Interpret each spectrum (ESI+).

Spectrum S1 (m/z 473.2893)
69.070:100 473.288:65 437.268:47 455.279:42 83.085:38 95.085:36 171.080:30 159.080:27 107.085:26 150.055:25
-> Ion formula C28H41O6+; adduct and structure open. Elutes at 5.3 min.

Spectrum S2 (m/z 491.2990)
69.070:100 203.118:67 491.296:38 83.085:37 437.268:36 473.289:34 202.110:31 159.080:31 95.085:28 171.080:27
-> Ion formula C28H43O7+; adduct and structure open. Elutes at 5.3 min.

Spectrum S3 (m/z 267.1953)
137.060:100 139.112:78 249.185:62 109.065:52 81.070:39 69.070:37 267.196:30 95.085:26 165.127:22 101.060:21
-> Ion formula C16H27O3+; adduct and structure open. Elutes at 5.3 min.

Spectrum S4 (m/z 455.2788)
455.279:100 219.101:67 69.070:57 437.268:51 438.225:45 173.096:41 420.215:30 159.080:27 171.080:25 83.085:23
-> Peaks explained: 437.268 C28H37O4+, 219.101 C13H15O3+, 173.096 C12H13O+, 171.080 C12H11O+, 159.080 C11H11O+, 69.070 C5H9+. Ion formula C28H39O5+; adduct and structure open. Elutes at 5.3 min.

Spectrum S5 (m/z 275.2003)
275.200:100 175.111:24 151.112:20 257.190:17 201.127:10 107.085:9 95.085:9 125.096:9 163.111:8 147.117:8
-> Peaks explained: 257.190 C18H25O+, 175.111 C12H15O+, 151.112 C10H15O+. Ion formula C18H27O2+; adduct and structure open. Possibly formed in the source. Elutes at 5.3 min.

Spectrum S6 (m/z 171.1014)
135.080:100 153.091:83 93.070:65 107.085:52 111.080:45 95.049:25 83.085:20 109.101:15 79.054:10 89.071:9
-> C9H15O3+; most likely C9H14O3 as [M+H]+. No structure assigned. Elutes at 5.4 min.
Possible structures for C9H14O3 [M+H]+ (probability): 0.22 5-(4-oxopentyl)oxolan-2-one, CC(=O)CCCC1CCC(=O)O1 | 0.08 6-(3-oxobutyl)oxan-2-one, CC(=O)CCC1CCCC(=O)O1 | 0.70 none of these

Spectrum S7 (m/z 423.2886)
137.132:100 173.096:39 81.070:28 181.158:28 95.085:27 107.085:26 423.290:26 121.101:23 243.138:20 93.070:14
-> Tentative composition C28H39O3+. Elutes at 5.4 min.

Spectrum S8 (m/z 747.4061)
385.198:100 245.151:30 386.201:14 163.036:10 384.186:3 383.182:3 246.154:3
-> Ion formula C42H60NaO10+; adduct and structure open. Elutes at 5.4 min.

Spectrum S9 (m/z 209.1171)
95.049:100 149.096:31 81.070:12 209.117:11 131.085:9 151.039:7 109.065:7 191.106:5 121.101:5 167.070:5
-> Ion formula C12H17O3+; adduct and structure open. Elutes at 5.4 min.

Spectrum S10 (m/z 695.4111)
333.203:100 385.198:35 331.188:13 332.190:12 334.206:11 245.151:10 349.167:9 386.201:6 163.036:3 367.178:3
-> Unassigned. Elutes at 5.4 min.

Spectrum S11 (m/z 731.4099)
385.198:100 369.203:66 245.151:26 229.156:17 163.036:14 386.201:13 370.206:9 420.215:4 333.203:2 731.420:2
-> Unassigned. Elutes at 5.4 min.

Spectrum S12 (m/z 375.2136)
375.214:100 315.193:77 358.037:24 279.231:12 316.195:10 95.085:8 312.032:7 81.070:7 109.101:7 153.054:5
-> Fragments: 315.193 C18H28NaO3+, 279.231 C18H31O2+. C20H32NaO5+; most likely C20H32O5 as [M+Na]+. No structure assigned. Elutes at 5.4 min.

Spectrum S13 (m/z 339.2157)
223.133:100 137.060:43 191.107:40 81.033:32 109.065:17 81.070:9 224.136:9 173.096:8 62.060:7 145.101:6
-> Tentative composition C19H31O5+. Another ion of the same compound would help confirm this. Elutes at 5.4 min.

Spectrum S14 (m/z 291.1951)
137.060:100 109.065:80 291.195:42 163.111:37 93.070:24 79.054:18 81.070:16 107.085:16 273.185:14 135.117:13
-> Ion formula C18H27O3+; adduct and structure open. Elutes at 5.5 min.

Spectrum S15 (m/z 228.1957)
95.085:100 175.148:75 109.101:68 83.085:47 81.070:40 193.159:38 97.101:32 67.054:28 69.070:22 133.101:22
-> Ion formula C13H26NO2+; adduct and structure open. Elutes at 5.5 min.

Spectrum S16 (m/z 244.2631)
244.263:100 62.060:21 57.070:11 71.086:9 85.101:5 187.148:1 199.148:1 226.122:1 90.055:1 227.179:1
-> C15H34NO+; most likely C15H33NO as [M+H]+. No structure assigned. Elutes at 5.5 min.
Possible structures for C15H33NO [M+H]+ (probability): 0.15 2-(tridecan-2-ylamino)ethanol, CCCCCCCCCCCC(C)NCCO | 0.85 none of these

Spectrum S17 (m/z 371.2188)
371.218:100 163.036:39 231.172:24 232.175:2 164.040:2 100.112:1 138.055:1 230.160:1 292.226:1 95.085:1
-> C21H32NaO4+; most likely C21H32O4 as [M+Na]+. No structure assigned. Elutes at 5.5 min.
Possible structures for C21H32O4 [M+Na]+ (probability): 0.06 ACTG toxin B, CC(C)=CCC=C(C)C1CCC(C)(O)C1CC1=C(O)CCC(O)C1=O | 0.06 CC(C)=CCCC(C)C1(O)CCC2(C)OC3=C(CC21)C(=O)C(O)CC3 | 0.04 Tricycloalternarene I, CC(C)=CCCC(C)(O)C1CCC2(C)OC3=C(CC12)C(=O)C(O)CC3 | 0.84 none of these

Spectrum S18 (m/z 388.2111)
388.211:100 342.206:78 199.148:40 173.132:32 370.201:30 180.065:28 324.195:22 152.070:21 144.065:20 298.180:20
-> Ion formula C22H30NO5+; adduct and structure open. Elutes at 5.5 min.

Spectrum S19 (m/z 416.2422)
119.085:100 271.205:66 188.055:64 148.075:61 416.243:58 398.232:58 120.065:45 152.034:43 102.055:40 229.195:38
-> C24H34NO5+; most likely C24H33NO5 as [M+H]+. No structure assigned. Elutes at 5.5 min.

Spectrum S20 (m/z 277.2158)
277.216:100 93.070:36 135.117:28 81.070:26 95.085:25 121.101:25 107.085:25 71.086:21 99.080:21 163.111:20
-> Ion formula C18H29O2+; adduct and structure open. Elutes at 5.5 min.

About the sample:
Source: Alternaria
Acquired on: Q Exactive
Material: fungal culture extract
Time: 3 weeks
Method: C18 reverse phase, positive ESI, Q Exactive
Extract: ethyl acetate
Project: Chemical and Genetic Fungal Diversity
Keywords: LCMS, ALTERNARIA
Repository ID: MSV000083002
